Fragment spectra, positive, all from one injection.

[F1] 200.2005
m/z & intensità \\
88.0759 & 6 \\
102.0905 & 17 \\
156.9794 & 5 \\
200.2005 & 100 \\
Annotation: Likely formula C12H25NO ([M+H]+, ion C12H26NO+). Observed at 4.4 min.
Structure candidates for C12H25NO [M+H]+, most likely first: Dodecanamide, CCCCCCCCCCCC(N)=O (0.41) | N,N-Dimethyldecanamide, CCCCCCCCCC(=O)N(C)C (0.05) | something else (0.54)
Peak formulas, by exact mass: 200.2005: precursor | 102.0905: C5H12NO+ (loss of C7H14) | 88.0759: C4H10NO+

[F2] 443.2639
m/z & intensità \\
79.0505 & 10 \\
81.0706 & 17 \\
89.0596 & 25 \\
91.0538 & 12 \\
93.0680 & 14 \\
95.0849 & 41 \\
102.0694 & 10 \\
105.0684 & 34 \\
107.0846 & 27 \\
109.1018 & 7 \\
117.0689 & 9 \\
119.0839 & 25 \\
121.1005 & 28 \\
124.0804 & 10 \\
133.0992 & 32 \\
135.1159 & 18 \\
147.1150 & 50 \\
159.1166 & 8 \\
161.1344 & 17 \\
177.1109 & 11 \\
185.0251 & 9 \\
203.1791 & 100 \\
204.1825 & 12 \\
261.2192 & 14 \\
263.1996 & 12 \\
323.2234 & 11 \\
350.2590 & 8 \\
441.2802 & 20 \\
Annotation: Likely formula C23H38O8 ([M+H]+, ion C23H39O8+). Observed at 4.5 min.
Peak formulas, by exact mass: 263.1996: C17H27O2+ | 261.2192: C18H29O+ | 203.1791: C15H23+ | 177.1109: C8H17O4+ | 159.1166: C12H15+ | 135.1159: C10H15+ | 121.1005: C9H13+ | 117.0689: C9H9+ | 107.0846: C8H11+ | 105.0684: C8H9+ | 95.0849: C7H11+ | 91.0538: C7H7+ | 89.0596: C4H9O2+

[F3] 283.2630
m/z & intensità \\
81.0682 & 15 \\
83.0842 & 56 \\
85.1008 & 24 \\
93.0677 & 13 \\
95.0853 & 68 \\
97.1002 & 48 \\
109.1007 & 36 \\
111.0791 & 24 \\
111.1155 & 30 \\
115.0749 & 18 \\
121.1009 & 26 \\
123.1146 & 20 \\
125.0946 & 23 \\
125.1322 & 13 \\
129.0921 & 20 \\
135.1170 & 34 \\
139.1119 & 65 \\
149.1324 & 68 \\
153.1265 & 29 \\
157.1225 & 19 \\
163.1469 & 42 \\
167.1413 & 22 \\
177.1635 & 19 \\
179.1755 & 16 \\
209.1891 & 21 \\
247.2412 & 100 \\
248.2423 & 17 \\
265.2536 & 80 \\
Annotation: Composition C18H35O2+; not identified further. Observed at 5.2 min.
Peak formulas, by exact mass: 247.2412: C18H31+ (loss of 2 H2O) | 209.1891: C14H25O+ (loss of C4H10O) | 167.1413: C11H19O+ | 153.1265: C10H17O+ | 149.1324: C11H17+ | 139.1119: C9H15O+ | 135.1170: C10H15+ | 125.1322: C9H17+ | 125.0946: C8H13O+ | 121.1009: C9H13+ | 115.0749: C6H11O2+ | 111.1155: C8H15+ | 111.0791: C7H11O+ | 109.1007: C8H13+ | 97.1002: C7H13+ | 95.0853: C7H11+ | 85.1008: C6H13+ | 83.0842: C6H11+

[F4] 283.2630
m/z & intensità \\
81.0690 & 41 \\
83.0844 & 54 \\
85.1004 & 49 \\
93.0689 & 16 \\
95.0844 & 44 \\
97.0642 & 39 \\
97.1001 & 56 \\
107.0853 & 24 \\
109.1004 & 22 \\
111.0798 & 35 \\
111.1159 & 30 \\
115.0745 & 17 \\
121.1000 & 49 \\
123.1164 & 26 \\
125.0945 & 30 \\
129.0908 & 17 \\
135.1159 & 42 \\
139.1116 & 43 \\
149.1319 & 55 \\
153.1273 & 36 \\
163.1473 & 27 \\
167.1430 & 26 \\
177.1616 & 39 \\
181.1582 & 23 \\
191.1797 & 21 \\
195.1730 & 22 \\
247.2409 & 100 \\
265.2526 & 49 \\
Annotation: Composition C18H35O2+; not identified further. Observed at 5.3 min.
Peak formulas, by exact mass: 247.2409: C18H31+ (loss of 2 H2O) | 195.1730: C13H23O+ (loss of C5H12O) | 181.1582: C12H21O+ | 167.1430: C11H19O+ | 153.1273: C10H17O+ | 149.1319: C11H17+ | 139.1116: C9H15O+ | 135.1159: C10H15+ | 129.0908: C7H13O2+ | 125.0945: C8H13O+ | 123.1164: C9H15+ | 121.1000: C9H13+ | 115.0745: C6H11O2+ | 111.1159: C8H15+ | 111.0798: C7H11O+ | 109.1004: C8H13+ | 107.0853: C8H11+ | 97.1001: C7H13+ | 97.0642: C6H9O+ | 95.0844: C7H11+ | 93.0689: C7H9+ | 85.1004: C6H13+ | 83.0844: C6H11+ | 81.0690: C6H9+

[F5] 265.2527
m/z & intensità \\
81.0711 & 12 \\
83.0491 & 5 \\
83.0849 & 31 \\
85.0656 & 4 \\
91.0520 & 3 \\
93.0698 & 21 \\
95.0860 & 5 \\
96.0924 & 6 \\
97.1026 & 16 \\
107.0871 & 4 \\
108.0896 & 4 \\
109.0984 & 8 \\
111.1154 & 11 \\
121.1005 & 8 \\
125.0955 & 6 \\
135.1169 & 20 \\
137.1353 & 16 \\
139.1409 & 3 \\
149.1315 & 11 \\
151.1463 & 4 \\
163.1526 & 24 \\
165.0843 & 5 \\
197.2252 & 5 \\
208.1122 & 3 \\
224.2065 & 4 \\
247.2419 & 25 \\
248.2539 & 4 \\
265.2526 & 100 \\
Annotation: Composition C18H33O+; not identified further. Observed at 5.3 min.
Peak formulas, by exact mass: 265.2526: precursor | 197.2252: C14H29+ (loss of C4H4O) | 151.1463: C11H19+ | 149.1315: C11H17+ | 135.1169: C10H15+ | 125.0955: C8H13O+ | 121.1005: C9H13+ | 111.1154: C8H15+ | 95.0860: C7H11+ | 93.0698: C7H9+ | 83.0849: C6H11+ | 83.0491: C5H7O+

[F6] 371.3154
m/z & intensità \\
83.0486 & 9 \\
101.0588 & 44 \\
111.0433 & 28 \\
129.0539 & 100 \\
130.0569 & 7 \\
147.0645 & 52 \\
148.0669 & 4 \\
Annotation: Level 3: C22H42O4 | [M+H]+ | Di(2-ethylhexyl) adipate or isomer | C(C)C(CCCC)COC(=O)CCCCC(=O)OCC(CC)CCCC. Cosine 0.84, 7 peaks. Observed at 7.6 min.
Peak formulas, by exact mass: 147.0645: C6H11O4+ | 129.0539: C6H9O3+ | 111.0433: C6H7O2+ | 101.0588: C5H9O2+ | 83.0486: C5H7O+

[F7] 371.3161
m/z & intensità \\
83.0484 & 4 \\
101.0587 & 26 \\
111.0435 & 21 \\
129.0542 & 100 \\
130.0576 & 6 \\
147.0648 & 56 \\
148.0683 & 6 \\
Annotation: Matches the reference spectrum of Di(2-ethylhexyl) adipate. Formula C22H42O4, ion [M+H]+, structure CCCCC(CC)COC(=O)CCCCC(=O)OCC(CC)CCCC. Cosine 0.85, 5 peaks. Observed at 7.6 min.
Peak formulas, by exact mass: 147.0648: C6H11O4+ | 129.0542: C6H9O3+ | 111.0435: C6H7O2+ | 101.0587: C5H9O2+

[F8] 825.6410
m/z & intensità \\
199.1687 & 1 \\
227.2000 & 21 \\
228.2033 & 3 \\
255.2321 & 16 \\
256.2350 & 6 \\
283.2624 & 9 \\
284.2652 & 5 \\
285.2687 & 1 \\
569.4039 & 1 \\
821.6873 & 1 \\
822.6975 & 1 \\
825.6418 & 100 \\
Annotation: Unassigned. Observed at 8.5 min.

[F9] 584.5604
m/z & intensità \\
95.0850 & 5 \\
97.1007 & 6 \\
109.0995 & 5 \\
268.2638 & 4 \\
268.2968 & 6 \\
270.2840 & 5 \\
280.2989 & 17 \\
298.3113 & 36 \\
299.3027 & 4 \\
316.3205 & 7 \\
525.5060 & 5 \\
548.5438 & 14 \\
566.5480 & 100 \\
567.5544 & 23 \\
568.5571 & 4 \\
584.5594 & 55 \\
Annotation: Likely formula C36H73NO4 ([M+H]+, ion C36H74NO4+). Class: Sphingolipids. Observed at 9.3 min.
Peak formulas, by exact mass: 584.5594: precursor | 566.5480: C36H72NO3+ (loss of H2O) | 280.2989: C19H38N+ | 97.1007: C7H13+ | 95.0850: C7H11+

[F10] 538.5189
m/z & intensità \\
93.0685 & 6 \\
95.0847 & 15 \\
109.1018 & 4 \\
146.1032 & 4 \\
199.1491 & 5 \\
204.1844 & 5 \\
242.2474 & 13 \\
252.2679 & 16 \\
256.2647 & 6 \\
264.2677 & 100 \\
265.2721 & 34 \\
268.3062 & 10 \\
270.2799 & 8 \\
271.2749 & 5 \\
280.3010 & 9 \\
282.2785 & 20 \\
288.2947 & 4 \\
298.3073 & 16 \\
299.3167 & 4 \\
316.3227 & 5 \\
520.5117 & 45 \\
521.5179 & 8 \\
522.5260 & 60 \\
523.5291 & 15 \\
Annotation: ceramide; Cer 18:1;O2/16:0; C34H67NO3; [M+H]+. Observed at 9.3 min.
Peak formulas, by exact mass: 282.2785: C18H36NO+ | 264.2677: C18H34N+ | 252.2679: C17H34N+ | 242.2474: C15H32NO+ | 95.0847: C7H11+ | 93.0685: C7H9+

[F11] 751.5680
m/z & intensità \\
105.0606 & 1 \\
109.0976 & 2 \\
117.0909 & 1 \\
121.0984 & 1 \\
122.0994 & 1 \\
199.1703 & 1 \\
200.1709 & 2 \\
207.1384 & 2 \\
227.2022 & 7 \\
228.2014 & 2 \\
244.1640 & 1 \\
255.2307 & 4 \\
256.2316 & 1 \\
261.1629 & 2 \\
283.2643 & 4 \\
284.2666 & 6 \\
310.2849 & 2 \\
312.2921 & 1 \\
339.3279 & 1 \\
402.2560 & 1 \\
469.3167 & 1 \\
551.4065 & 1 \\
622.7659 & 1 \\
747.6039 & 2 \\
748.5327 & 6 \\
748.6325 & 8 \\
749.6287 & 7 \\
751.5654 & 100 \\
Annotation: No confident match or formula. Observed at 9.3 min.

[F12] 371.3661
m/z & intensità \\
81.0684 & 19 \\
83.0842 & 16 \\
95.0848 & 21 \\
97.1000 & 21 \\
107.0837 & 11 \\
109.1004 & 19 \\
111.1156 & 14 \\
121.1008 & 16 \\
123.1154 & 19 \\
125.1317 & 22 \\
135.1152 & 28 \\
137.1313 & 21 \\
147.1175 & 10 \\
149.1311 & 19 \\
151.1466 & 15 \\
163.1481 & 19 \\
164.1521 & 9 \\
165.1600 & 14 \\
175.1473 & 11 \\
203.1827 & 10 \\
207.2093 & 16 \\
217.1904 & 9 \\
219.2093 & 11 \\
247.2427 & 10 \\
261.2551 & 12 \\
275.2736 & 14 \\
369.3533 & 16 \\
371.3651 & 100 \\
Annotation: Composition C27H47+; not identified further. Class: Steroids and steroid derivatives. Observed at 9.4 min.
Peak formulas, by exact mass: 371.3651: precursor | 219.2093: C16H27+ | 207.2093: C15H27+ | 175.1473: C13H19+ | 163.1481: C12H19+ | 151.1466: C11H19+ | 149.1311: C11H17+ | 137.1313: C10H17+ | 135.1152: C10H15+ | 125.1317: C9H17+ | 123.1154: C9H15+ | 121.1008: C9H13+ | 111.1156: C8H15+ | 109.1004: C8H13+ | 97.1000: C7H13+ | 95.0848: C7H11+ | 83.0842: C6H11+

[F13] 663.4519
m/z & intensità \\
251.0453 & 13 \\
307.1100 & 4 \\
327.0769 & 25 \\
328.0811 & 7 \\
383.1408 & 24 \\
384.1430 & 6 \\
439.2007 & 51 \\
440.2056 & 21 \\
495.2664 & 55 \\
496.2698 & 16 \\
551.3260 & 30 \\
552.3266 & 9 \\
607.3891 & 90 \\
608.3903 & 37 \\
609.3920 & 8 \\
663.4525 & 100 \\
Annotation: C42H63O4P, seen as [M+H]+. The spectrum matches Tris(2,4-di-tert-butylphenyl)phosphate, c1cc(C(C)(C)C)cc(C(C)(C)C)c1OP(=O)(Oc1ccc(C(C)(C)C)cc1C(C)(C)C)Oc1ccc(C(C)(C)C)cc1C(C)(C)C (MSI level 2). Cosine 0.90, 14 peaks. Observed at 9.6 min.
Peak formulas, by exact mass: 663.4525: precursor | 607.3891: C38H56O4P+ (loss of C4H8) | 551.3260: C34H48O4P+ | 439.2007: C26H32O4P+ | 327.0769: C18H16O4P+

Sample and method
Organism or sample type: Homo sapiens
Acquired on: maXis
Sample metadata: method: maXis QTOF LC-MS
Title: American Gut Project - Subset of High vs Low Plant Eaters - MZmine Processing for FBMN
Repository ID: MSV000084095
